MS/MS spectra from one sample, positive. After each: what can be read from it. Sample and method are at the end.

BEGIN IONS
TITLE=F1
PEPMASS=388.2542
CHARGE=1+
89.060 100 C4H9O2+
133.086 62 C6H13O3+
177.112 16 C8H17O4+
371.227 16 C16H35O9+
87.044 4 C4H7O2+
327.202 3
END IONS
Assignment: Best structure, with high confidence: Octaethylene glycol, OCCOCCOCCOCCOCCOCCOCCOCCO (C16H34O9, [M+NH4]+). Likely class: Organooxygen compounds. Observed at 2.3 min.
Chance of each structure for C16H34O9 [M+NH4]+: Octaethylene glycol, OCCOCCOCCOCCOCCOCCOCCOCCO (0.90) | not listed (0.10)

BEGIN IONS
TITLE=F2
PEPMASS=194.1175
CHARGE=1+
194.117 100 C11H16NO2+ (precursor)
135.044 54 C8H7O2+
89.060 24
58.066 17 C3H8N+
98.060 15 C5H8NO+
133.086 7
152.071 6 C8H10NO2+
107.049 3 C7H7O+
121.065 3 C8H9O+
148.112 3 C10H14N+
136.048 3
111.968 2
70.065 2 C4H8N+
150.128 2
136.112 2
57.070 2
129.979 2
98.096 2
176.107 2
126.055 2
END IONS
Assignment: Ion formula C11H16NO2+; adduct and structure open. Observed at 2.3 min.
Chance of each structure for C11H16NO2 [M]+: C[N+](C)(C)CC(=O)c1ccc(O)cc1 (in silico) (0.06) | (4-carboxyphenyl)methyl-trimethylazanium, C[N+](C)(C)Cc1ccc(C(=O)O)cc1 (0.04) | not listed (0.90)

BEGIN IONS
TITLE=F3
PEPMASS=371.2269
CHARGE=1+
89.060 100 C4H9O2+
133.086 53 C6H13O3+
177.112 11 C8H17O4+
73.029 6 C3H5O2+
109.102 5 C8H13+
87.044 5 C4H7O2+
81.070 4 C6H9+
147.065 4
95.086 3
327.201 2
END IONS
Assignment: Best structure, with high confidence: Octaethylene glycol, OCCOCCOCCOCCOCCOCCOCCOCCO (C16H34O9, [M+H]+). Likely class: Organooxygen compounds. Observed at 2.3 min.
Chance of each structure for C16H34O9 [M+H]+: Octaethylene glycol, OCCOCCOCCOCCOCCOCCOCCOCCO (0.90) | not listed (0.10)

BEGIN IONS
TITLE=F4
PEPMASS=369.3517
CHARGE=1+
369.351 100 C27H45+ (precursor)
147.117 92 C11H15+
95.086 71 C7H11+
161.133 62 C12H17+
109.101 59 C8H13+
135.117 57 C10H15+
81.070 53 C6H9+
149.133 30 C11H17+
175.148 29 C13H19+
83.086 29 C6H11+
121.101 26 C9H13+
119.086 25 C9H11+
133.101 23 C10H13+
69.070 23 C5H9+
123.117 22 C9H15+
97.101 20 C7H13+
67.055 13 C5H7+
89.060 13
107.085 13 C8H11+
71.086 12 C5H11+
57.070 11 C4H9+
203.180 11 C15H23+
END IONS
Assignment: Ion formula C27H45+; adduct and structure open. Likely class: Steroids and steroid derivatives. Observed at 2.5 min.

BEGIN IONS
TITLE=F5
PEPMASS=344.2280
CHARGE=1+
89.060 100 C4H9O2+
133.086 61 C6H13O3+
327.201 27 C14H31O8+
177.112 16 C8H17O4+
163.075 6 C10H11O2+
105.034 5 C7H5O+
283.176 3
87.044 3
107.070 3
90.063 2
328.205 2
239.149 2
END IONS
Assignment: Best structure, with high confidence: heptaethylene glycol, OCCOCCOCCOCCOCCOCCOCCO (C14H30O8, [M+NH4]+). Likely class: Organooxygen compounds. Observed at 2.6 min.
Chance of each structure for C14H30O8 [M+NH4]+: heptaethylene glycol, OCCOCCOCCOCCOCCOCCOCCO (0.96) | not listed (0.04)

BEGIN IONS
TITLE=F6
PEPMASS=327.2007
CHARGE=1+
89.060 100 C4H9O2+
133.086 56 C6H13O3+
95.016 19
283.175 12 C12H27O7+
177.113 10 C8H17O4+
90.977 10
73.029 7 C3H5O2+
286.311 5
77.005 3
87.044 3
57.070 2
END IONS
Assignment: Best structure, with high confidence: heptaethylene glycol, OCCOCCOCCOCCOCCOCCOCCO (C14H30O8, [M+H]+). Likely class: Organooxygen compounds. Observed at 2.6 min.
Chance of each structure for C14H30O8 [M+H]+: heptaethylene glycol, OCCOCCOCCOCCOCCOCCOCCO (0.97) | not listed (0.03)

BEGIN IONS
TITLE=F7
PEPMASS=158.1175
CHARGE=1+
112.112 100 C7H14N+
86.096 59 C5H12N+
102.091 43 C5H12NO+
125.002 42
98.096 37 C6H12N+
158.118 32 C8H16NO2+ (precursor)
90.977 30
56.050 26 C3H6N+
72.081 22 C4H10N+
102.055 21 C4H8NO2+
97.008 18
106.992 18
84.081 17 C5H10N+
69.070 12 C5H9+
57.070 12 C4H9+
142.123 11
70.065 10 C4H8N+
112.076 8 C6H10NO+
114.091 8 C6H12NO+
130.122 6 C7H16NO+
99.100 6
113.115 6
END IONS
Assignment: Ion formula C8H16NO2+; adduct and structure open. Observed at 2.7 min.

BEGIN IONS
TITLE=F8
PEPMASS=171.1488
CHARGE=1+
171.149 100 C9H19N2O+ (precursor)
100.112 73 C6H14N+
112.112 40 C7H14N+
98.096 33 C6H12N+
89.071 29 C3H9N2O+
72.081 22 C4H10N+
72.045 21 C3H6NO+
84.081 20 C5H10N+
86.096 20 C5H12N+
128.107 17 C7H14NO+
62.982 16
100.076 13 C5H10NO+
154.123 13 C9H16NO+
70.065 5 C4H8N+
126.128 5 C8H16N+
130.086 5
112.076 4 C6H10NO+
126.092 4 C7H12NO+
130.061 4
91.925 3
95.049 3
136.853 3
END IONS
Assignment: Likely formula C9H18N2O ([M+H]+, ion C9H19N2O+). Observed at 2.7 min.

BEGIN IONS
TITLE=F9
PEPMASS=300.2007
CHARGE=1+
89.060 100 C4H9O2+
133.086 56 C6H13O3+
283.174 42 C12H27O7+
177.112 17
195.123 3
283.205 2
282.279 2
END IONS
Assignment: Best structure, with high confidence: Hexaethylene glycol, OCCOCCOCCOCCOCCOCCO (C12H26O7, [M+NH4]+). Likely class: Organooxygen compounds. Observed at 2.7 min.
Chance of each structure for C12H26O7 [M+NH4]+: Hexaethylene glycol, OCCOCCOCCOCCOCCOCCO (0.94) | not listed (0.06)

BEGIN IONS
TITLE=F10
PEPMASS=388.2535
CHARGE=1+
89.060 100 C4H9O2+
133.086 75 C6H13O3+
177.113 23 C8H17O4+
371.229 18
87.044 4
327.201 3
118.040 3
256.946 3
72.914 2
139.955 2
END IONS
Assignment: Best structure, with high confidence: Octaethylene glycol, OCCOCCOCCOCCOCCOCCOCCOCCO (C16H34O9, [M+NH4]+). Likely class: Organooxygen compounds. Observed at 2.8 min.
Chance of each structure for C16H34O9 [M+NH4]+: Octaethylene glycol, OCCOCCOCCOCCOCCOCCOCCOCCO (0.90) | not listed (0.10)

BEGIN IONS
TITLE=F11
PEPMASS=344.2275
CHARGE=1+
89.060 100 C4H9O2+
133.086 69 C6H13O3+
327.201 23 C14H31O8+
177.112 12 C8H17O4+
87.044 4 C4H7O2+
91.930 4
305.273 3
157.951 3
233.765 3
96.984 3
61.896 2
END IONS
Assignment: Best structure, with high confidence: heptaethylene glycol, OCCOCCOCCOCCOCCOCCOCCO (C14H30O8, [M+NH4]+). Likely class: Organooxygen compounds. Observed at 2.8 min.
Chance of each structure for C14H30O8 [M+NH4]+: heptaethylene glycol, OCCOCCOCCOCCOCCOCCOCCO (0.95) | not listed (0.05)

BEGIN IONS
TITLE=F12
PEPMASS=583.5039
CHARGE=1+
115.087 100 C5H11N2O+
70.065 47 C4H8N+
337.284 17 C20H37N2O2+
116.070 7 C5H10NO2+
355.296 5 C20H39N2O3+
159.168 5
111.885 4
140.953 4
69.070 4 C5H9+
END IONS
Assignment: Ion formula C34H67N2O5+; adduct and structure open. Likely class: Carboxylic acids and derivatives. Observed at 2.9 min.

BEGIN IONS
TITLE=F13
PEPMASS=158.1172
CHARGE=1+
112.112 100 C7H14N+
90.977 66
86.096 56 C5H12N+
102.091 31 C5H12NO+
56.050 28 C3H6N+
158.118 24 C8H16NO2+ (precursor)
102.055 21 C4H8NO2+
98.096 9 C6H12N+
72.081 8 C4H10N+
84.081 6 C5H10N+
69.070 5 C5H9+
130.123 5 C7H16NO+
70.066 5 C4H8N+
113.115 5
114.091 4 C6H12NO+
64.978 4
END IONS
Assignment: Likely formula C8H15NO2 ([M+H]+, ion C8H16NO2+). Likely class: Carboxylic acids and derivatives. Observed at 2.9 min.
Chance of each structure for C8H15NO2 [M+H]+: 2-(ethenylamino)-4-methylpentanoic acid, C=CNC(CC(C)C)C(=O)O (0.07) | 2-methyl-4-(2-methylpropyl)-1,3-oxazolidin-5-one, CC(C)CC1NC(C)OC1=O (0.07) | not listed (0.86)

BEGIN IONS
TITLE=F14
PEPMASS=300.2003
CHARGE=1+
89.060 100 C4H9O2+
133.086 53 C6H13O3+
283.175 28 C12H27O7+
177.113 17
282.278 6
154.872 3
END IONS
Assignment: Best structure, with high confidence: Hexaethylene glycol, OCCOCCOCCOCCOCCOCCO (C12H26O7, [M+NH4]+). Likely class: Organooxygen compounds. Observed at 3.0 min.
Chance of each structure for C12H26O7 [M+NH4]+: Hexaethylene glycol, OCCOCCOCCOCCOCCOCCO (0.94) | not listed (0.06)

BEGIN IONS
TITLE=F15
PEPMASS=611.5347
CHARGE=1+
115.087 100 C5H11N2O+
70.065 46 C4H8N+
116.070 22 C5H10NO2+
351.301 12 C21H39N2O2+
84.081 9 C5H10N+
611.535 8 C36H71N2O5+ (precursor)
383.327 7 C22H43N2O3+
70.020 6
266.110 5
END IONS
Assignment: Ion formula probably C36H71N2O5+. Observed at 3.1 min.

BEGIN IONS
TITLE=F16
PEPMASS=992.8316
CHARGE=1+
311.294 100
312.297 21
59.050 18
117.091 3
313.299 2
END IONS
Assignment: No confident match or formula. Observed at 3.2 min.

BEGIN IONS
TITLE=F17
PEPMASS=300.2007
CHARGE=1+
89.060 100 C4H9O2+
133.086 63 C6H13O3+
283.175 39 C12H27O7+
177.112 10
112.967 6
62.884 5
END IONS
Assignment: Best structure, with high confidence: Hexaethylene glycol, OCCOCCOCCOCCOCCOCCO (C12H26O7, [M+NH4]+). Likely class: Organooxygen compounds. Observed at 3.3 min.
Chance of each structure for C12H26O7 [M+NH4]+: Hexaethylene glycol, OCCOCCOCCOCCOCCOCCO (0.94) | not listed (0.06)

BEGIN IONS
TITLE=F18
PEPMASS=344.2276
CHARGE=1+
89.060 100 C4H9O2+
133.086 68 C6H13O3+
327.200 31
177.112 16 C8H17O4+
87.044 2
199.967 2
END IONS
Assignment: Best structure, with high confidence: heptaethylene glycol, OCCOCCOCCOCCOCCOCCOCCO (C14H30O8, [M+NH4]+). Likely class: Organooxygen compounds. Observed at 3.3 min.
Chance of each structure for C14H30O8 [M+NH4]+: heptaethylene glycol, OCCOCCOCCOCCOCCOCCOCCO (0.96) | not listed (0.04)

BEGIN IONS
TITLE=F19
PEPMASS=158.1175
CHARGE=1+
112.112 100 C7H14N+
90.977 74
86.097 47 C5H12N+
56.050 24 C3H6N+
102.055 21 C4H8NO2+
102.091 20 C5H12NO+
158.118 18 C8H16NO2+ (precursor)
69.070 13 C5H9+
98.096 11 C6H12N+
72.081 9 C4H10N+
114.092 8 C6H12NO+
64.978 5
130.123 4 C7H16NO+
70.065 3
142.122 3
57.070 2
END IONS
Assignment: Likely formula C8H15NO2 ([M+H]+, ion C8H16NO2+). Likely class: Carboxylic acids and derivatives. Observed at 3.4 min.
Chance of each structure for C8H15NO2 [M+H]+: 2-(ethenylamino)-4-methylpentanoic acid, C=CNC(CC(C)C)C(=O)O (0.07) | 2-methyl-4-(2-methylpropyl)-1,3-oxazolidin-5-one, CC(C)CC1NC(C)OC1=O (0.07) | not listed (0.86)

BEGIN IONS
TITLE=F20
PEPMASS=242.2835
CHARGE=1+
242.284 100 C16H36N+ (precursor)
57.070 28 C4H9+
71.086 22 C5H11+
85.101 9 C6H13+
81.914 5
117.046 5
75.949 5
END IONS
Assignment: Ion formula C16H36N+; adduct and structure open. Likely class: Organonitrogen compounds. Observed at 3.5 min.

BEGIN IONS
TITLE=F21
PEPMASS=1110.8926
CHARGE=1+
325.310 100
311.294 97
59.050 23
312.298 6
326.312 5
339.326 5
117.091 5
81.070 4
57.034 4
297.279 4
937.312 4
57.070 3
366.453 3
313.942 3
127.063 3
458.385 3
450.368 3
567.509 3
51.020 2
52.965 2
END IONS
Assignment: Unassigned. Observed at 3.5 min.

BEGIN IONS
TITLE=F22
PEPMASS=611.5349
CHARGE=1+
115.087 100 C5H11N2O+
70.065 39 C4H8N+
351.301 16 C21H39N2O2+
369.313 5
116.071 5 C5H10NO2+
311.295 4
333.288 4
611.540 3 C36H71N2O5+ (precursor)
97.102 3
383.331 3
603.375 3
81.070 2
113.071 2
285.005 2
74.940 2
END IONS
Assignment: Level 3: related to the [M+H]+ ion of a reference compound, CCCCCCCCCCCCCCC(=O)OC(CCCCCCC)CCCCCCC(=O)NC(CCCN)C(=O)O, with +CH2 (+14.0157 Da). Formula C36H70N2O5, [M+H]+. The link is tentative. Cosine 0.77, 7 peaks. Observed at 3.6 min.

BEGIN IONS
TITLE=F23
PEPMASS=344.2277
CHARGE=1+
89.060 100 C4H9O2+
133.086 57 C6H13O3+
327.201 20 C14H31O8+
177.112 12 C8H17O4+
87.044 3
END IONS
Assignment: Best structure, with high confidence: heptaethylene glycol, OCCOCCOCCOCCOCCOCCOCCO (C14H30O8, [M+NH4]+). Likely class: Organooxygen compounds. Observed at 3.6 min.
Chance of each structure for C14H30O8 [M+NH4]+: heptaethylene glycol, OCCOCCOCCOCCOCCOCCOCCO (0.96) | not listed (0.04)

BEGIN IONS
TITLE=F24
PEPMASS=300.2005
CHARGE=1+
89.060 100 C4H9O2+
133.086 49 C6H13O3+
283.175 35 C12H27O7+
177.112 16
END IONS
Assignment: Best structure, with high confidence: Hexaethylene glycol, OCCOCCOCCOCCOCCOCCO (C12H26O7, [M+NH4]+). Likely class: Organooxygen compounds. Observed at 3.8 min.
Chance of each structure for C12H26O7 [M+NH4]+: Hexaethylene glycol, OCCOCCOCCOCCOCCOCCO (0.94) | not listed (0.06)

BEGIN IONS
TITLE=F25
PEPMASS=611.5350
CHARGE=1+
115.087 100 C5H11N2O+
70.065 43 C4H8N+
351.300 15 C21H39N2O2+
116.071 13 C5H10NO2+
369.312 11 C21H41N2O3+
611.536 8 C36H71N2O5+ (precursor)
365.319 6
311.293 2
83.086 2
97.101 2
69.070 2
352.287 2
333.288 2
305.296 2
280.744 2
END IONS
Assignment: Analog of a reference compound (CCCCCCCCCCCCCCC(=O)OC(CCCCCCC)CCCCCCC(=O)NC(CCCN)C(=O)O); mass difference +14.0157, +CH2. Ion C36H71N2O5+, neutral C36H70N2O5. Most simply one more CH2 (methylated form or homolog), position undetermined. The scaffold is a hypothesis. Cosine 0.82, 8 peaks. Observed at 3.8 min.

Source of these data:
Acquired on: Q Exactive
Study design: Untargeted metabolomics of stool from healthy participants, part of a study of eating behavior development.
Run type: blank
Method: C18 RP-UHPLC, Q Exactive, positive mode
Study: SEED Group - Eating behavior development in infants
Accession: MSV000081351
